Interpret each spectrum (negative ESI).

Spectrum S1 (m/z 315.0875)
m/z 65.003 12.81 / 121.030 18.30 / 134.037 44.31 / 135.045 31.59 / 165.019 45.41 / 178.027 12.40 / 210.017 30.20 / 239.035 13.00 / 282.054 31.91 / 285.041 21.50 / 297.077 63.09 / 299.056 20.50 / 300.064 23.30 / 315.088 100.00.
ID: C17H15O6-; most likely C17H16O6 as [M-H]-. No structure assigned. Collision energy 27.5.
Peak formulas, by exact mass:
- 315.088 C17H15O6- (precursor)
- 300.064 C16H12O6-•
- 299.056 C16H11O6- (loss of CH4)
- 297.077 C17H13O5- (loss of H2O)
- 285.041 C15H9O6- (loss of C2H6)
- 282.054 C16H10O5-•
- 210.017 C9H6O6-•
- 178.027 C9H6O4-•
- 165.019 C8H5O4- (loss of C9H10O2)
- 135.045 C8H7O2- (loss of C9H8O4)
- 134.037 C8H6O2-•
- 121.030 C7H5O2- (loss of C10H10O4)
- 65.003 C4HO-

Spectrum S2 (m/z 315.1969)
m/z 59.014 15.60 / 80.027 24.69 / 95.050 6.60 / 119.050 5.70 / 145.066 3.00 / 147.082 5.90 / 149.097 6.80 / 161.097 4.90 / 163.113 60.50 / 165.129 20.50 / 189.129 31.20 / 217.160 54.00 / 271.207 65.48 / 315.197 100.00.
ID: C20H27O3-; most likely C20H28O3 as [M-H]-. No structure assigned. Collision energy 27.5.
Peak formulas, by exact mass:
- 315.197 C20H27O3- (precursor)
- 271.207 C19H27O- (loss of CO2)
- 217.160 C15H21O- (loss of C5H6O2)
- 189.129 C13H17O- (loss of C7H10O2)
- 165.129 C11H17O- (loss of C9H10O2)
- 163.113 C11H15O- (loss of C9H12O2)
- 161.097 C11H13O- (loss of C9H14O2)
- 149.097 C10H13O- (loss of C10H14O2)
- 147.082 C10H11O- (loss of C10H16O2)
- 145.066 C10H9O- (loss of C10H18O2)
- 119.050 C8H7O- (loss of C12H20O2)
- 95.050 C6H7O-
- 80.027 C5H4O-•
- 59.014 C2H3O2-
Structure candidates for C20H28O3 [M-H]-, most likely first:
- 15-deoxy-PGJ2, CCCCCC=CC=C1C(=O)C=CC1CC=CCCCC(=O)O: 0.15
- CCC=CCC1C(=O)C=CC1CC=CCC=CCCCC(=O)O: 0.10
- other: 0.75

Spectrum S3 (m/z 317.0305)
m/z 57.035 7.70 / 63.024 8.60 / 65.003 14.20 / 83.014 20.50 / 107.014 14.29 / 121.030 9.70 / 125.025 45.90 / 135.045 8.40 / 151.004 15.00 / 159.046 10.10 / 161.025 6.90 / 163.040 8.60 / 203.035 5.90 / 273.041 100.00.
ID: C15H9O8-; most likely C15H10O8 as [M-H]-. No structure assigned. Collision energy 27.5.
Peak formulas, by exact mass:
- 273.041 C14H9O6- (loss of CO2)
- 203.035 C11H7O4- (loss of C4H2O4)
- 161.025 C9H5O3- (loss of C6H4O5)
- 121.030 C7H5O2- (loss of C8H4O6)
- 83.014 C4H3O2-
- 65.003 C4HO-
- 63.024 C5H3-

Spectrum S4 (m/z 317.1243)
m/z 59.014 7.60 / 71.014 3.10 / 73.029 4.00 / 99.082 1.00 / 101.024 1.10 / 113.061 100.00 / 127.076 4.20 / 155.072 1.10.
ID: Composition C14H21O8-; not identified further. Collision energy 27.5.
Peak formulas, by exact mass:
- 127.076 C7H11O2- (loss of C7H10O6)
- 113.061 C6H9O2-
- 73.029 C3H5O2-
- 59.014 C2H3O2-

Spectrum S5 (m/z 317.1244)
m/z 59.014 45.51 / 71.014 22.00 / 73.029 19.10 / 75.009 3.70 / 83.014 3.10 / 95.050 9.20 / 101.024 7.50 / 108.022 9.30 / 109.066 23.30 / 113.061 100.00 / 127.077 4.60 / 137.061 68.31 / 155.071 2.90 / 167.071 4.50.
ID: Composition C14H21O8-; not identified further. Collision energy 27.5.
Peak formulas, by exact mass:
- 167.071 C9H11O3- (loss of C5H10O5)
- 137.061 C8H9O2- (loss of C6H12O6)
- 127.077 C7H11O2- (loss of C7H10O6)
- 113.061 C6H9O2-
- 109.066 C7H9O-
- 101.024 C4H5O3-
- 95.050 C6H7O-
- 73.029 C3H5O2-
- 71.014 C3H3O2-
- 59.014 C2H3O2-

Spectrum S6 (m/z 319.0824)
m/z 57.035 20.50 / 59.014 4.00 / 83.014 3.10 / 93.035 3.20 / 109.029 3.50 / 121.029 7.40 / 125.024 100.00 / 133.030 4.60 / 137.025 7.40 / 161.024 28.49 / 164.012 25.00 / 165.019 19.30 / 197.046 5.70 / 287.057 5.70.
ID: C16H15O7-; most likely C16H16O7 as [M-H]-. No structure assigned. Collision energy 27.5.
Peak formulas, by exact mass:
- 287.057 C15H11O6- (loss of CH4O)
- 197.046 C9H9O5- (loss of C7H6O2)
- 165.019 C8H5O4- (loss of C8H10O3)
- 161.024 C9H5O3- (loss of C7H10O4)
- 137.025 C7H5O3- (loss of C9H10O4)
- 133.030 C8H5O2- (loss of C8H10O5)
- 125.024 C6H5O3- (loss of C10H10O4)
- 121.029 C7H5O2- (loss of C9H10O5)
- 59.014 C2H3O2-
- 57.035 C3H5O-
Structure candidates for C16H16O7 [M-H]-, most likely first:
- COC1(O)Cc2c(O)cc(O)cc2OC1c1ccc(O)c(O)c1: 0.19
- COC1(c2ccc(O)c(O)c2)Oc2cc(O)cc(O)c2CC1O: 0.17
- COC1(O)c2ccc(O)cc2OC(c2ccc(O)c(O)c2)C1O: 0.04
- other: 0.60

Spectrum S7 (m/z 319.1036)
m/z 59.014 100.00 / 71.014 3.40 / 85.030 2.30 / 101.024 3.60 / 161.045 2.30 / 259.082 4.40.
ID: Composition C13H19O9-; not identified further. Collision energy 27.5.
Peak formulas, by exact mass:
- 259.082 C11H15O7- (loss of C2H4O2)
- 59.014 C2H3O2-

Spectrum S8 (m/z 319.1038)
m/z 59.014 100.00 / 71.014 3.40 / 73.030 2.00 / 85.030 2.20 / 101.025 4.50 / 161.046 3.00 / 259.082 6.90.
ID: Composition C13H19O9-; not identified further. Collision energy 27.5.
Peak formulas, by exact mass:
- 259.082 C11H15O7- (loss of C2H4O2)
- 101.025 C4H5O3-
- 59.014 C2H3O2-

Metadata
Source given for the study: Alsophila spinulosa
Instrument: Q Exactive
Data set: Reference metabolome of Alsophila spinulosa, several tissues, redundant spectra removed
